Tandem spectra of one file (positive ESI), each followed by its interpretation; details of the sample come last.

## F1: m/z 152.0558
152.0553 (2020) [precursor]
136.0309 (460)
135.0293 (10000) [C5H3N4O+]
134.0485 (335)
111.0349 (389)
110.0342 (3191) [C4H4N3O+]
107.0347 (679) [C4H3N4+]
80.0236 (517) [C3H2N3+]
Assignment: Composition C5H6N5O+; not identified further. RT 0.7 min.

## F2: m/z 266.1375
220.1297 (844)
202.1231 (1403)
191.0851 (517)
184.1058 (606)
166.0880 (1342)
163.0447 (579)
149.0588 (742) [C9H9O2+]
121.0860 (1021)
120.0807 (10000) [C8H10N+]
103.0524 (756)
101.0590 (858) [C5H9O2+]
94.0635 (613) [C6H8N+]
83.0484 (633) [C5H7O+]
70.0653 (687) [C4H8N+]
Assignment: Composition C14H20NO4+; not identified further. Class: Carboxylic acids and derivatives. RT 1.0 min.

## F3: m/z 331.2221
331.2212 (306) [precursor]
191.1036 (1030)
173.1363 (939)
172.1322 (10000) [C9H18NO2+]
154.1219 (4119) [C9H16NO+]
136.0756 (437) [C8H10NO+]
101.0588 (794) [C5H9O2+]
72.0816 (500)
Assignment: Ion C16H31N2O5+, likely [M+H]+ of C16H30N2O5; structure open. Class: Carboxylic acids and derivatives. RT 2.5 min.

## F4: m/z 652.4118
635.3816 (2581) [C28H59O15+]
305.1796 (1199)
293.1149 (1382) [C19H17O3+]
265.1648 (1086) [C12H25O6+]
229.1489 (1213)
180.1047 (1255)
177.1104 (1185) [C8H17O4+]
136.0739 (2087)
133.0848 (10000) [C6H13O3+]
120.0816 (1086)
107.0496 (1283) [C7H7O+]
103.0387 (2017) [C4H7O3+]
89.0591 (5938) [C4H9O2+]
Assignment: Composition C28H62NO15+; not identified further. RT 3.5 min.

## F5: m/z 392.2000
392.1992 (352) [precursor]
241.0996 (721) [C11H17N2O2S+]
202.1577 (559) [C14H20N+]
158.0066 (426)
157.0135 (712)
156.0105 (10000) [C6H6NO2S+]
146.0952 (479) [C10H12N+]
129.0694 (521) [C10H9+]
120.0800 (1073) [C8H10N+]
108.0438 (2305) [C6H6NO+]
92.0490 (980) [C6H6N+]
Assignment: Ion C20H30N3O3S+, likely [M+H]+ of C20H29N3O3S; structure open. RT 4.0 min.
Possible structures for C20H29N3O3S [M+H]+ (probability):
  56% CC(C)CN(CC(O)C(N)Cc1ccccc1)S(=O)(=O)c1ccc(N)cc1
  44% other

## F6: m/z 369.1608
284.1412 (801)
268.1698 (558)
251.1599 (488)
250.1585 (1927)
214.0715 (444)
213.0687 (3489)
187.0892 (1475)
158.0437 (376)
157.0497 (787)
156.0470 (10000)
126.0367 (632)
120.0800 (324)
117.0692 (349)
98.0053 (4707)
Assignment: No confident match or formula. RT 5.2 min.

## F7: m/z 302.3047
302.3038 (10000) [precursor]
284.2940 (1409) [C18H38NO+]
258.2789 (461) [C16H36NO+]
240.2685 (268) [C16H34N+]
106.0882 (627)
88.0753 (563)
Assignment: Composition C18H40NO2+; not identified further. RT 5.8 min.

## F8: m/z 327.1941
309.1812 (1274) [C21H25O2+]
291.1732 (554) [C21H23O+]
267.1380 (603) [C18H19O2+]
254.1263 (1232)
253.1215 (10000) [C17H17O2+]
239.1017 (1631)
238.0978 (8267) [C16H14O2+•]
236.1135 (1017)
235.1113 (4438)
213.0888 (325)
211.1113 (1931) [C15H15O+]
207.1187 (574)
196.0864 (317)
192.0918 (489)
Assignment: Composition C21H27O3+; not identified further. RT 6.0 min.
Possible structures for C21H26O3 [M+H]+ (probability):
  8% 3-(1-hydroxypentyl)-6,6,9-trimethylbenzo[c]chromen-1-ol, CCCCC(O)c1cc(O)c2c(c1)OC(C)(C)c1ccc(C)cc1-2
  3% 11-Hydroxycannabinol, CCCCCc1cc(O)c2c(c1)OC(C)(C)c1ccc(CO)cc1-2
  89% other

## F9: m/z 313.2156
313.2155 (2239) [precursor]
271.1696 (1388) [C18H23O2+]
257.1535 (4048) [C17H21O2+]
233.1523 (2173) [C15H21O2+]
232.1426 (943)
231.1369 (3870) [C15H19O2+]
219.1363 (1851) [C14H19O2+]
218.1249 (1047)
217.1213 (10000) [C14H17O2+]
201.0913 (1375) [C13H13O2+]
193.1212 (3743) [C12H17O2+]
175.0755 (963) [C11H11O2+]
163.0766 (1432)
95.0853 (1735) [C7H11+]
Assignment: Composition C21H29O2+; not identified further. RT 6.4 min.
Possible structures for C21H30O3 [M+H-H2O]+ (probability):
  31% 11-Hydroxy-THC, CCCCCc1cc(O)c2c(c1)OC(C)(C)C1CCC(CO)=CC21
  14% 7-Hydroxycannabidiol, C=C(C)C1CCC(CO)=CC1c1c(O)cc(CCCCC)cc1O
  12% Cannabielsoin, C=C(C)C1CCC(C)(O)C2Oc3cc(CCCCC)cc(O)c3C12
  9% 6beta-hydroxycannabidiol, C=C(C)C1CC(O)C(C)=CC1c1c(O)cc(CCCCC)cc1O
  6% CCCCCc1cc(O)c2c(c1)OC(C)(CC(O)C=C(C)C)C=C2
  28% other

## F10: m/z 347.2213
347.2214 (3171) [precursor]
330.2150 (1273)
329.2110 (10000) [C21H29O3+]
311.2001 (925) [C21H27O2+]
301.2159 (5000) [C20H29O2+]
299.2002 (1935) [C20H27O2+]
231.1364 (1060) [C15H19O2+]
217.1223 (2286) [C14H17O2+]
194.1244 (1109)
193.1211 (8887) [C12H17O2+]
187.0752 (967) [C12H11O2+]
137.0584 (941) [C8H9O2+]
123.0438 (979) [C7H7O2+]
121.1011 (1431) [C9H13+]
Assignment: Ion C21H31O4+, likely [M+H]+ of C21H30O4; structure open. RT 6.5 min.
Possible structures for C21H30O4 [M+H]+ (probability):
  8% CCCCCc1cc(O)c2c(c1)OC(C)(C)C1CCC(C(=O)O)CC21 (in silico)
  4% CCCCCc1cc(O)c2c(c1)OC(C)(C)CCCC(C(=O)O)=CC2
  3% CCCCCc1cc(O)c2c(c1)OC1(C(C)C)CCC(C(=O)O)C2C1 (in silico)
  85% other

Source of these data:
Organism: Homo sapiens
MS platform: maXis
Preparation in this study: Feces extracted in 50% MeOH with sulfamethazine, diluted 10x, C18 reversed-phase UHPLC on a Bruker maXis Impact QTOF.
Extract: 50% methanol
Method: C18 RP-UHPLC, Bruker maXis Impact
Clinical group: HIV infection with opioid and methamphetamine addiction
Material: feces
Treatment: no buffer
Title: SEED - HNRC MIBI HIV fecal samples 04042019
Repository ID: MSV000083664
